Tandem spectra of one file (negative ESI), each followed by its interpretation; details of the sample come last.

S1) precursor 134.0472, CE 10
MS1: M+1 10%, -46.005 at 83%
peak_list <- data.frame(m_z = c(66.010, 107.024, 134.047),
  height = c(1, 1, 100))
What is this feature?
Composition C5H4N5-; not identified further. Eluted at 0.1 min.

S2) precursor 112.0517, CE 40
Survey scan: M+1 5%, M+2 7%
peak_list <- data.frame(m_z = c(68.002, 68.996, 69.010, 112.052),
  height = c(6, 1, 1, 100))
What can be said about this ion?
C4H6N3O-; most likely C4H7N3O as [M-H]-. No structure assigned. Eluted at 0.2 min.
Chance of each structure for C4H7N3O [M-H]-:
  10% 3-cyano-1,1-dimethylurea, CN(C)C(=O)NC#N
  10% Creatinine, CN1CC(=O)NC1=N
  80% not listed

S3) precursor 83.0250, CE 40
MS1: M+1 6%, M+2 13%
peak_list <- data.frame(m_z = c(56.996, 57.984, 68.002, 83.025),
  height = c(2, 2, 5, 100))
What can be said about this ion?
C3H3N2O-; most likely C3H4N2O as [M-H]-. No structure assigned. Eluted at 0.3 min.
Chance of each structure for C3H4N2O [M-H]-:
  14% 1,3-Dihydroimidazol-2-one, O=c1[nH]cc[nH]1
  86% not listed

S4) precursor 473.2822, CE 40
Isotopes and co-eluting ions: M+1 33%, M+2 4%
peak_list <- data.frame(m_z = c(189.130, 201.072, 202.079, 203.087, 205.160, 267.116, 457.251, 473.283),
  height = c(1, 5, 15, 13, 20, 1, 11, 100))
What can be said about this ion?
Fragments: 457.251 C27H38O4P-, 267.116 C14H20O3P-, 205.160 C14H21O-, 189.130 C13H17O-. C28H42O4P-; most likely C28H43O4P as [M-H]-. No structure assigned. Eluted at 0.4 min.
Chance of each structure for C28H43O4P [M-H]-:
  24% bis(2,4-ditert-butylphenyl) hydrogen phosphate, CC(C)(C)c1ccc(OP(=O)(O)Oc2ccc(C(C)(C)C)cc2C(C)(C)C)c(C(C)(C)C)c1
  22% bis(3,5-ditert-butyl-4-hydroxyphenyl)phosphinic acid, CC(C)(C)c1cc(P(=O)(O)c2cc(C(C)(C)C)c(O)c(C(C)(C)C)c2)cc(C(C)(C)C)c1O
  9% bis(3,5-ditert-butylphenyl) hydrogen phosphate, CC(C)(C)c1cc(OP(=O)(O)Oc2cc(C(C)(C)C)cc(C(C)(C)C)c2)cc(C(C)(C)C)c1
  6% CC(C)(C)CC(C)(C)c1ccc(OP(=O)(O)Oc2ccc(C(C)(C)CC(C)(C)C)cc2)cc1
  39% not listed

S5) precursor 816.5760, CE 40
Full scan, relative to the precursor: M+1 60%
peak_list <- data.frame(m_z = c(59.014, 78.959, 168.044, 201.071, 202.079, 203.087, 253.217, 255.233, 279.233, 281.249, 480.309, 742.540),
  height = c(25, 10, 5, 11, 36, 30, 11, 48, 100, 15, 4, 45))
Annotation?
Fragment formulas: 742.540 C41H77NO8P-, 279.233 C18H31O2-, 255.233 C16H31O2-. phosphatidylcholine; PC 16:0_18:2; C42H80NO8P; [M+CH3COO]-. Eluted at 0.4 min.

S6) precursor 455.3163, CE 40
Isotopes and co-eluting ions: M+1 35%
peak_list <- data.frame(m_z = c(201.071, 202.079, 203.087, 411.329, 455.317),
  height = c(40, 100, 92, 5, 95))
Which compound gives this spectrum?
Formula only (level 4): C29H44O4, [M-H]-. Eluted at 0.5 min.

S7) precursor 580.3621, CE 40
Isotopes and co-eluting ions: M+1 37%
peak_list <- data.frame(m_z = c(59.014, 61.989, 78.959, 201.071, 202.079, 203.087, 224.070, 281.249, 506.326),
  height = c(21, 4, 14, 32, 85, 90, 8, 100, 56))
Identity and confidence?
Assigned ions: 506.326 C25H49NO7P-, 281.249 C18H33O2-, 224.070 C7H15NO5P-, 78.959 O3P-, 59.014 C2H3O2-. Composition C28H55NO9P-; not identified further. Class: Glycerophospholipids. Eluted at 0.5 min.

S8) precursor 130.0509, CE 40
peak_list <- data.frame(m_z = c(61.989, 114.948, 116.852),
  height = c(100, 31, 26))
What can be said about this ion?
Composition C5H8NO3-; not identified further. Eluted at 0.6 min.

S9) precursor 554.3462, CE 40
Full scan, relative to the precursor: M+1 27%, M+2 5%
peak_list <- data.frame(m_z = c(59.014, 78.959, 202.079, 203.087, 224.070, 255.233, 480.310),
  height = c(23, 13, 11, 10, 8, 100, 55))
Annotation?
Main product ions: 480.310 C23H47NO7P-, 255.233 C16H31O2-, 78.959 O3P-, 59.014 C2H3O2-. Composition C26H53NO9P-; not identified further. Class: Glycerophospholipids. Eluted at 0.6 min.

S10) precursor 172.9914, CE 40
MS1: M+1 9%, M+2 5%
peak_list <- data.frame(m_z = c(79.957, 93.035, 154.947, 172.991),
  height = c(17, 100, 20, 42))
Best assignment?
[M-H]- of C6H6O4S: Phenylsulfate, O=S(=O)(O)Oc1ccccc1. Eluted at 0.6 min.
Chance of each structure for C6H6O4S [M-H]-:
  91% Phenylsulfate, O=S(=O)(O)Oc1ccccc1
  9% not listed

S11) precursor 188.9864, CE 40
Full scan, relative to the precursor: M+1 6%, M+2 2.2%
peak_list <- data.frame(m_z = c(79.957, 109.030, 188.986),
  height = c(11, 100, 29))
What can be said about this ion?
C6H5O5S-; most likely C6H6O5S as [M-H]-. No structure assigned. Eluted at 0.6 min.
Chance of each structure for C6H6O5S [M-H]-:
  33% Pyrocatechol sulfate, O=S(=O)(O)Oc1ccccc1O
  5% Quinol sulfate, O=S(=O)(O)Oc1ccc(O)cc1
  62% not listed

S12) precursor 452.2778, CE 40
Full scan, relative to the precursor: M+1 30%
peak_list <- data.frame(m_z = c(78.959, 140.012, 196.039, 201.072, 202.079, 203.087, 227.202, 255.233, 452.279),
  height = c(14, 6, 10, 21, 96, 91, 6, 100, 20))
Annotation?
Main product ions: 255.233 C16H31O2-, 227.202 C14H27O2-, 196.039 C5H11NO5P-, 140.012 C2H7NO4P-, 78.959 O3P-. Lipid: LPE 16:0 (C21H44NO7P, [M-H]-). Eluted at 0.7 min.

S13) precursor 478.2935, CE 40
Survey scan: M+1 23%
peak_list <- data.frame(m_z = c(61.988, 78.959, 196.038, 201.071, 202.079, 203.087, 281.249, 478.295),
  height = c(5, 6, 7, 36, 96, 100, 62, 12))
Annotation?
Peaks explained: 281.249 C18H33O2-, 196.038 C5H11NO5P-. Level 3: LPE 18:1 | C23H46NO7P | [M-H]-. Double-bond position and branching are not determined. Eluted at 0.7 min.

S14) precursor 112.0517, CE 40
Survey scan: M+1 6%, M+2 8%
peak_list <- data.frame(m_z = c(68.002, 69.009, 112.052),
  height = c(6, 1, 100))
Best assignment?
C4H6N3O-; most likely C4H7N3O as [M-H]-. No structure assigned. Eluted at 1.2 min.
Chance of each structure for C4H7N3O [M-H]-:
  19% 3-cyano-1,1-dimethylurea, CN(C)C(=O)NC#N
  13% Creatinine, CN1CC(=O)NC1=N
  68% not listed

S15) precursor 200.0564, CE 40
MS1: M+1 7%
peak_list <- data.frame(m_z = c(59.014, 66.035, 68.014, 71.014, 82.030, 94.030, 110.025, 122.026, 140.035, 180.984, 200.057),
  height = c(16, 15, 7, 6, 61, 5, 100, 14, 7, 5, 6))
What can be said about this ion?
Ion C8H10NO5-; neutral C8H11NO5, RDBE 4; structure open. Eluted at 1.4 min.

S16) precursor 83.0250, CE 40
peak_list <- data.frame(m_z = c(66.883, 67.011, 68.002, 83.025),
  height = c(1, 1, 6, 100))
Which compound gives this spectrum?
C3H3N2O-; most likely C3H4N2O as [M-H]-. No structure assigned. Eluted at 1.5 min.
Chance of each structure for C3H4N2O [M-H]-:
  12% 1,3-Dihydroimidazol-2-one, O=c1[nH]cc[nH]1
  88% not listed

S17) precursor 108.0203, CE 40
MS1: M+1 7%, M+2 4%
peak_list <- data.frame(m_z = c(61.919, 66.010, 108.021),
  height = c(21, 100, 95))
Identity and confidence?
Composition C4H2N3O-; not identified further. Possibly formed in the source. Eluted at 1.8 min.

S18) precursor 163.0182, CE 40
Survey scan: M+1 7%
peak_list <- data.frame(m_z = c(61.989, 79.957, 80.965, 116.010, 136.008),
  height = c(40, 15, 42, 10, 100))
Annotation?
Assigned ions: 136.008 C3H6NO3S-, 80.965 HO3S-. Composition C4H7N2O3S-; not identified further. Eluted at 1.9 min.

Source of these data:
Mass spectrometer: Thermo Orbitrap Exploris 120
Preparation in this study: 25 mg colon homogenized in 80% methanol, extracted at -20°C, dried, reconstituted; HILIC (Atlantis BEH Z-HILIC) LC-MS on Orbitrap Exploris 120, negative ESI, m/z 70-1050; pooled QC.
Method: QC scan range m/z 70-1050
Run type: pooled QC
Run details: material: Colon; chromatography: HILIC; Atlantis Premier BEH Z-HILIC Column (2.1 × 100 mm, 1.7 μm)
Study: Untargeted metabolomics of the colon tissues from TIGARf/f mice and TIGARf/fVil1-Cre mice
